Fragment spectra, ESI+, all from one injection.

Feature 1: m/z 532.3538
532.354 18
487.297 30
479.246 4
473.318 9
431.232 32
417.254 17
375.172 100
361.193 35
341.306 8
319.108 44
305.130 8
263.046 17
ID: No confident match or formula. tR 7.3 min.

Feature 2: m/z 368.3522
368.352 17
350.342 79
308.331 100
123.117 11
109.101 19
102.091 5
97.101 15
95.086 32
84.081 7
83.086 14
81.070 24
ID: Composition C23H46NO2+; not identified further. tR 6.9 min.
Assigned peaks: m/z 81.070 C6H9+ | m/z 83.086 C6H11+ | m/z 84.081 C5H10N+ | m/z 95.086 C7H11+ | m/z 97.101 C7H13+ | m/z 102.091 C5H12NO+ | m/z 109.101 C8H13+ | m/z 123.117 C9H15+ | m/z 308.331 C21H42N+ (C2H4O2 lost) | m/z 350.342 C23H44NO+ (H2O lost) | m/z 368.352 precursor

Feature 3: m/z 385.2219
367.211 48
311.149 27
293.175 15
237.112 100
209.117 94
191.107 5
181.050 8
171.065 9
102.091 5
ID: Ion C20H33O7+, likely [M+H]+ of C20H32O7; structure open. tR 3.9 min.
Assigned peaks: m/z 171.065 C8H11O4+ | m/z 181.050 C9H9O4+ | m/z 191.107 C12H15O2+ | m/z 209.117 C12H17O3+ | m/z 237.112 C13H17O4+ | m/z 293.175 C17H25O4+ (C3H8O3 lost) | m/z 311.149 C16H23O6+ (C4H10O lost) | m/z 367.211 C20H31O6+ (H2O lost)

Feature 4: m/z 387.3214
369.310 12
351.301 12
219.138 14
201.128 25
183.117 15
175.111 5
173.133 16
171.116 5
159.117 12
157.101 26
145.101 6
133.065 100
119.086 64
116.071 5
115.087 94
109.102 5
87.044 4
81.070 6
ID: Ion C21H43N2O4+, likely [M+H]+ of C21H42N2O4; structure open. tR 4.4 min.
Assigned peaks: m/z 81.070 C6H9+ | m/z 87.044 C4H7O2+ | m/z 109.102 C8H13+ | m/z 115.087 C5H11N2O+ | m/z 116.071 C5H10NO2+ | m/z 119.086 C9H11+ | m/z 133.065 C9H9O+ | m/z 145.101 C11H13+ | m/z 157.101 C12H13+ | m/z 159.117 C12H15+ | m/z 171.116 C13H15+ | m/z 173.133 C13H17+ | m/z 175.111 C12H15O+ | m/z 183.117 C14H15+ | m/z 201.128 C14H17O+ | m/z 351.301 C21H39N2O2+ (2 H2O lost) | m/z 369.310 C21H41N2O3+ (H2O lost)

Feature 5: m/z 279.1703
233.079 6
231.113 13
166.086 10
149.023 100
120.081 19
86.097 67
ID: Ion C15H23N2O3+, likely [M+H]+ of C15H22N2O3; structure open. tR 2.5 min.
Assigned peaks: m/z 86.097 C5H12N+ | m/z 120.081 C8H10N+ | m/z 149.023 C8H5O3+ | m/z 166.086 C9H12NO2+ | m/z 231.113 C13H15N2O2+ (C2H8O lost)
Chance of each structure for C15H22N2O3 [M+H]+: 17% H-Ile-Phe, CCC(C)C(N)C(=O)NC(Cc1ccccc1)C(=O)O | 6% H-Leu-Phe-OH, CC(C)CC(N)C(=O)NC(Cc1ccccc1)C(=O)O | 77% something else

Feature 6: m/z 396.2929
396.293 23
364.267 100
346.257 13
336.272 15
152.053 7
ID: Ion C23H42NO2S+, likely [M+H]+ of C23H41NO2S; structure open. tR 8.0 min.
Assigned peaks: m/z 152.053 C8H10NS+ | m/z 336.272 C21H38NS+ (C2H4O2 lost) | m/z 346.257 C22H36NS+ (CH6O2 lost) | m/z 364.267 C22H38NOS+ (CH4O lost) | m/z 396.293 precursor

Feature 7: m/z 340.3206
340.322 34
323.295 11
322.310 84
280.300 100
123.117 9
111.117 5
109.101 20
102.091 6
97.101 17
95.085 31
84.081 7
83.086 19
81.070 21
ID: Ion C21H42NO2+, likely [M+H]+ of C21H41NO2; structure open. tR 6.4 min.
Assigned peaks: m/z 81.070 C6H9+ | m/z 83.086 C6H11+ | m/z 84.081 C5H10N+ | m/z 95.085 C7H11+ | m/z 97.101 C7H13+ | m/z 102.091 C5H12NO+ | m/z 109.101 C8H13+ | m/z 111.117 C8H15+ | m/z 123.117 C9H15+ | m/z 280.300 C19H38N+ (C2H4O2 lost) | m/z 322.310 C21H40NO+ (H2O lost) | m/z 323.295 C21H39O2+ (NH3 lost) | m/z 340.322 precursor
Chance of each structure for C21H41NO2 [M+H]+: 18% N-[(E,2S,3R)-3-hydroxynonadec-5-en-2-yl]acetamide, CCCCCCCCCCCCCC=CCC(O)C(C)NC(C)=O | 82% something else

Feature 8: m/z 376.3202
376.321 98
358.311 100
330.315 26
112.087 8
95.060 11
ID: Composition C24H42NO2+; not identified further. tR 5.2 min.
Assigned peaks: m/z 330.315 C23H40N+ (CH2O2 lost) | m/z 358.311 C24H40NO+ (H2O lost) | m/z 376.321 precursor

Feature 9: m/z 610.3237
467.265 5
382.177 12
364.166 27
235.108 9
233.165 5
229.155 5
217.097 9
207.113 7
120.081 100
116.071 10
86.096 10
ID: Ion C32H44N5O7+, likely [M+H]+ of C32H43N5O7; structure open. tR 3.0 min.
Assigned peaks: m/z 86.096 C5H12N+ | m/z 116.071 C5H10NO2+ | m/z 120.081 C8H10N+ | m/z 207.113 C11H15N2O2+ | m/z 217.097 C12H13N2O2+ | m/z 229.155 C11H21N2O3+ | m/z 233.165 C14H21N2O+ | m/z 235.108 C12H15N2O3+ | m/z 364.166 C21H22N3O3+ | m/z 382.177 C21H24N3O4+ | m/z 467.265 C26H35N4O4+
Chance of each structure for C32H43N5O7 [M+H]+: 14% CC(C)CC(NC(=O)C(Cc1ccccc1)NC(=O)C(CO)NC(=O)C(N)Cc1ccccc1)C(=O)N1CCCC1C(=O)O (in silico) | 10% CCC(C)C(NC(=O)C(Cc1ccccc1)NC(=O)C(CO)NC(=O)C(N)Cc1ccccc1)C(=O)N1CCCC1C(=O)O (in silico) | 76% something else

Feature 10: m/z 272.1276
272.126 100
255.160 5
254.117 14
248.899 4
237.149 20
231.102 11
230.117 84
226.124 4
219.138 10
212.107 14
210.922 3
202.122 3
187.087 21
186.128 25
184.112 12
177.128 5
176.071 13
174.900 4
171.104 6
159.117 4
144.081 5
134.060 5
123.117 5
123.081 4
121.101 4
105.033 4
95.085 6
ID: Composition C16H18NO3+; not identified further. tR 3.0 min.
Assigned peaks: m/z 95.085 C7H11+ | m/z 105.033 C7H5O+ | m/z 121.101 C9H13+ | m/z 123.081 C8H11O+ | m/z 134.060 C8H8NO+ | m/z 144.081 C10H10N+ | m/z 159.117 C12H15+ | m/z 176.071 C10H10NO2+ (C6H8O lost) | m/z 184.112 C13H14N+ (C3H4O3 lost) | m/z 186.128 C13H16N+ (C3H2O3 lost) | m/z 202.122 C13H16NO+ (C3H2O2 lost) | m/z 212.107 C14H14NO+ (C2H4O2 lost) | m/z 230.117 C14H16NO2+ (C2H2O lost) | m/z 231.102 C14H15O3+ (C2H3N lost) | m/z 254.117 C16H16NO2+ (H2O lost) | m/z 272.126 precursor

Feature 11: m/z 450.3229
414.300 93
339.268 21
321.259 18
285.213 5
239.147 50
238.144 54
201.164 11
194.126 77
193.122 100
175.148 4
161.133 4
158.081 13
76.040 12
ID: Glycoursodeoxycholic acid, CC(CCC(=O)NCC(=O)O)C1CCC2C3C(O)CC4CC(O)CCC4(C)C3CCC12C or a close isomer (C26H43NO5, [M+H]+). tR 4.0 min.
Assigned peaks: m/z 76.040 C2H6NO2+ | m/z 158.081 C7H12NO3+ | m/z 161.133 C12H17+ | m/z 175.148 C13H19+ | m/z 193.122 C12H17O2+ | m/z 201.164 C15H21+ | m/z 238.144 C13H20NO3+ | m/z 321.259 C24H33+ | m/z 339.268 C24H35O+ | m/z 414.300 C26H40NO3+ (2 H2O lost)

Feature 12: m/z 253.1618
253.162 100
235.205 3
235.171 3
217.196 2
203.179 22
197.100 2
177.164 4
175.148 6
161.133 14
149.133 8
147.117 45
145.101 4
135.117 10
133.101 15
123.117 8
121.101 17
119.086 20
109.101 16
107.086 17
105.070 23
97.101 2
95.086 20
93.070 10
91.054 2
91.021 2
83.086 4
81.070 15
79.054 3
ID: Tentative composition C15H25OS+. tR 4.4 min.
Assigned peaks: m/z 79.054 C6H7+ | m/z 81.070 C6H9+ | m/z 83.086 C6H11+ | m/z 91.021 C3H7OS+ | m/z 91.054 C7H7+ | m/z 93.070 C7H9+ | m/z 95.086 C7H11+ | m/z 97.101 C7H13+ | m/z 105.070 C8H9+ | m/z 107.086 C8H11+ | m/z 109.101 C8H13+ | m/z 119.086 C9H11+ | m/z 121.101 C9H13+ | m/z 123.117 C9H15+ | m/z 133.101 C10H13+ | m/z 135.117 C10H15+ | m/z 145.101 C11H13+ | m/z 147.117 C11H15+ | m/z 149.133 C11H17+ | m/z 161.133 C12H17+ (C3H8OS lost) | m/z 175.148 C13H19+ (C2H6OS lost) | m/z 177.164 C13H21+ (C2H4OS lost) | m/z 197.100 C11H17OS+ (C4H8 lost) | m/z 203.179 C15H23+ (H2OS lost) | m/z 253.162 precursor

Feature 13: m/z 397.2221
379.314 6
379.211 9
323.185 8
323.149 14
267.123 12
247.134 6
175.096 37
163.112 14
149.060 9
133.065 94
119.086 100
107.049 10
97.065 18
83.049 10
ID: Tentative composition C21H33O7+. tR 5.0 min.
Assigned peaks: m/z 83.049 C5H7O+ | m/z 97.065 C6H9O+ | m/z 107.049 C7H7O+ | m/z 119.086 C9H11+ | m/z 133.065 C9H9O+ | m/z 149.060 C9H9O2+ | m/z 163.112 C11H15O+ | m/z 175.096 C8H15O4+ | m/z 247.134 C15H19O3+ | m/z 267.123 C14H19O5+ | m/z 323.149 C17H23O6+ (C4H10O lost) | m/z 323.185 C18H27O5+ (C3H6O2 lost) | m/z 379.211 C21H31O6+ (H2O lost)

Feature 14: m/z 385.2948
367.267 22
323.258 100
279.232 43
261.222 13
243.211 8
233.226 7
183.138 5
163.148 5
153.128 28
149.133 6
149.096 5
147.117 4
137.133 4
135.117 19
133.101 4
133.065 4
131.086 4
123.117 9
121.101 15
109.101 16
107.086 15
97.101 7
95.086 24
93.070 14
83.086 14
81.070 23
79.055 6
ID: Ion C22H41O5+, likely [M+H]+ of C22H40O5; structure open. tR 5.6 min.
Assigned peaks: m/z 79.055 C6H7+ | m/z 81.070 C6H9+ | m/z 83.086 C6H11+ | m/z 93.070 C7H9+ | m/z 95.086 C7H11+ | m/z 97.101 C7H13+ | m/z 107.086 C8H11+ | m/z 109.101 C8H13+ | m/z 121.101 C9H13+ | m/z 123.117 C9H15+ | m/z 131.086 C10H11+ | m/z 133.065 C9H9O+ | m/z 133.101 C10H13+ | m/z 135.117 C10H15+ | m/z 137.133 C10H17+ | m/z 147.117 C11H15+ | m/z 149.096 C10H13O+ | m/z 149.133 C11H17+ | m/z 153.128 C10H17O+ | m/z 163.148 C12H19+ | m/z 183.138 C11H19O2+ | m/z 233.226 C17H29+ | m/z 279.232 C18H31O2+ | m/z 323.258 C20H35O3+ (C2H6O2 lost)
Chance of each structure for C22H40O5 [M+H]+: 9% CCCCCCCC=CC(=O)CCCCCCCC(=O)OCCOCCO (in silico) | 4% CCCCCC=CCC1OC1CCCCCCCC(=O)OCCOCCO (in silico) | 87% something else

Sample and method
Species: Homo sapiens
MS platform: Q Exactive
Preparation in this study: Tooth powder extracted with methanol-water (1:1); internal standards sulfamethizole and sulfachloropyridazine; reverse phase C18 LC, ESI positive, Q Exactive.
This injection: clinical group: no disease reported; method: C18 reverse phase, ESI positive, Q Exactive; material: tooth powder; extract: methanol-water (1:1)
Dataset: phase2 1000 teeth
Repository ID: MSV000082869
